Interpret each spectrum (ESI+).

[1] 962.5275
133.0886 <8>
153.0897 <7> (C9H13O2+)
188.0983 <8>
221.1225 <7>
245.1360 <8> (C16H21S+)
357.2762 <100> (C24H37O2+)
358.2831 <32>
359.2861 <8>
375.2913 <13> (C21H43O3S+)
392.3112 <71>
393.3148 <21>
397.2672 <29>
469.1451 <24> (C29H25O4S+)
470.1528 <11>
490.2808 <10>
583.0745 <12>
584.0726 <7>
959.3721 <7>
Interpretation: Composition C48H84NO14S2+; not identified further. This ion alone may not settle the call. (p = 0.97). Retention 325 s.

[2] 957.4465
89.0542 <9>
107.0453 <43>
133.0600 <10>
133.0822 <31>
147.0754 <6>
175.0948 <7>
177.1095 <17>
187.1077 <29>
221.1357 <8>
281.1516 <100> (C19H21O2+)
282.1556 <21>
299.1630 <38> (C19H23O3+)
300.1672 <7>
317.1722 <43> (C19H25O4+)
318.1771 <6>
943.5699 <11>
944.5702 <5>
Interpretation: Composition C50H69O18+; not identified further. (p = 0.94). Retention 239 s.
Candidates for C25H34O9 [2M+H]+, with the chance of each: 30% OCC1OC(OC(CCc2ccc(O)cc2)CC(O)CCc2ccc(O)cc2)C(O)C(O)C1O; 70% other

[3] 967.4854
133.0992 <5>
177.1139 <6>
357.2746 <24> (C22H38NaO2+)
358.2797 <20>
379.2637 <4>
392.3113 <11>
393.3187 <16>
397.2699 <100> (C24H38NaO3+)
398.2727 <21>
407.2470 <5> (C20H39O6S+)
415.2654 <5>
469.1530 <5>
513.2242 <5>
771.5480 <6>
772.5417 <5>
869.5005 <10>
870.5349 <5>
871.5215 <6>
Interpretation: Composition C48H80NaO14S2+; not identified further. (p = 1.00). Retention 324 s.

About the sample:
Species: Homo sapiens
Acquired on: maXis
Study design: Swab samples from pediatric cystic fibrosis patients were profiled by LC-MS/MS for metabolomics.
Clinical group: pediatric cystic fibrosis
Method: maXis LC-MS/MS
Data set: Pediatric CF samples
